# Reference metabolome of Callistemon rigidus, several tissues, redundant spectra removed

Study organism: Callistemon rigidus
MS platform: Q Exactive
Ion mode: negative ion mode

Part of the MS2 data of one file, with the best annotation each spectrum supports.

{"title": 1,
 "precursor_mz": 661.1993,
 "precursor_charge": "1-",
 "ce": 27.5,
 "data": [[93.0348, 4, "C6H5O-"], [108.0218, 62, "C6H4O2-•"], [109.0300, 12, "C6H5O2-"], [125.0245, 2], [151.0398, 2], [152.0117, 53, "C7H4O4-•"], [153.0197, 27, "C7H5O4-"], [163.0407, 2], [191.0558, 2], [285.0619, 100, "C12H13O8-"], [286.0654, 6], [289.0725, 3], [661.1929, 4, "C28H37O18- (precursor)"]]}
Annotation: Best ion formula, uncertain: C28H37O18-. Confidence 0.73.

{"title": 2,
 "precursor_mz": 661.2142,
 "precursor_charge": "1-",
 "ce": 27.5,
 "data": [[61.9883, 4], [71.0138, 4, "C3H3O2-"], [107.0138, 7], [122.0375, 10, "C7H6O2-•"], [123.0090, 9], [123.0453, 6, "C7H7O2-"], [125.0246, 50, "C6H5O3-"], [139.0038, 5], [151.0035, 6], [165.0560, 11, "C9H9O3-"], [168.0065, 5], [169.0145, 62, "C7H5O5-"], [180.0798, 6], [197.0457, 6, "C9H9O5-"], [211.0252, 4, "C9H7O6-"], [213.0561, 4, "C13H9O3-"], [241.0513, 12, "C14H9O4-"], [256.0749, 9, "C15H12O4-•"], [271.0974, 14, "C16H15O4-"], [300.9995, 9], [313.0566, 38, "C13H13O9-"], [317.1385, 7], [329.1415, 7], [341.0880, 24, "C15H17O9-"], [347.1501, 49, "C19H23O6-"], [348.1550, 4], [509.2039, 5, "C25H33O11-"], [661.2142, 100, "C32H37O15- (precursor)"]]}
Annotation: Composition C32H37O15-; not identified further. Confidence 0.90.

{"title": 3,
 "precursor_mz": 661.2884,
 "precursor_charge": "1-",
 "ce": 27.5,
 "data": [[122.0613, 41, "C7H8NO-"], [125.0246, 30, "C6H5O3-"], [134.0615, 12, "C8H8NO-"], [169.0146, 40, "C7H5O5-"], [195.0664, 15, "C10H11O4-"], [213.1032, 23, "C13H13N2O-"], [239.1192, 29, "C15H15N2O-"], [241.1351, 20, "C15H17N2O-"], [264.0913, 13, "C16H12N2O2-•"], [279.1136, 19, "C17H15N2O2-"], [285.1245, 73, "C16H17N2O3-"], [292.0857, 12, "C17H12N2O3-•"], [307.1089, 54, "C18H15N2O3-"], [308.1141, 17], [350.0912, 12, "C19H14N2O5-•"], [351.0985, 37, "C19H15N2O5-"], [370.1552, 13, "C23H20N3O2-"], [398.1508, 15, "C24H20N3O3-"], [413.1746, 12, "C25H23N3O3-•"], [492.1813, 13, "C28H28O8-•"], [506.1925, 38, "C27H28N3O7-"], [535.2343, 20], [538.2192, 64, "C28H32N3O8-"], [553.2466, 68], [597.2355, 55, "C33H33N4O7- loss of C2H8O2"], [629.2619, 100, "C34H37N4O8- loss of CH4O"], [630.2664, 20], [661.2875, 30, "C35H41N4O9- (precursor)"]]}
Annotation: C35H41N4O9-; most likely C35H42N4O9 as [M-H]-. No structure assigned. Confidence 0.93.

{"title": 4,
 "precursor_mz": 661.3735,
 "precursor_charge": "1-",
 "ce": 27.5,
 "data": [[61.9883, 3], [89.0398, 1], [105.0349, 2], [117.0346, 4, "C8H5O-"], [132.0219, 6], [133.0298, 12, "C8H5O2-"], [134.0375, 59, "C8H6O2-•"], [135.0396, 2], [149.0611, 7, "C9H9O2-"], [160.0168, 32], [161.0247, 3, "C9H5O3-"], [175.0402, 42, "C10H7O3-"], [176.0432, 2], [177.0193, 3, "C9H5O4-"], [181.0871, 1], [193.0508, 47, "C10H9O4-"], [194.0538, 2], [391.2651, 3, "C27H35O2-"], [405.2798, 2], [421.3115, 29, "C29H41O2-"], [422.3162, 4], [600.3445, 3], [601.3513, 1], [615.3691, 19, "C39H51O6- loss of CH2O2"], [616.3723, 5], [617.3846, 23, "C39H53O6- loss of CO2"], [618.3884, 6], [661.3749, 100, "C40H53O8- (precursor)"]]}
Annotation: Composition C40H53O8-; not identified further. Confidence 0.99.

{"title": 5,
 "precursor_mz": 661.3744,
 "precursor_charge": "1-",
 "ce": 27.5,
 "data": [[61.9883, 2], [105.0349, 1], [117.0350, 5, "C8H5O-"], [132.0219, 7], [133.0298, 14, "C8H5O2-"], [134.0376, 60, "C8H6O2-•"], [135.0413, 2], [149.0609, 7, "C9H9O2-"], [160.0167, 31], [161.0238, 4, "C9H5O3-"], [175.0401, 41, "C10H7O3-"], [177.0195, 3, "C9H5O4-"], [181.0877, 1], [193.0507, 50, "C10H9O4-"], [194.0542, 2], [391.2648, 3, "C27H35O2-"], [405.2792, 2], [421.3114, 30, "C29H41O2-"], [421.3684, 1], [422.3149, 5], [600.3459, 3], [601.3525, 2, "C38H49O6- loss of C2H4O2"], [602.3641, 1], [615.3695, 22, "C39H51O6- loss of CH2O2"], [616.3741, 5], [617.3846, 22, "C39H53O6- loss of CO2"], [618.3860, 6], [661.3750, 100, "C40H53O8- (precursor)"]]}
Annotation: Composition C40H53O8-; not identified further. Confidence 0.99.
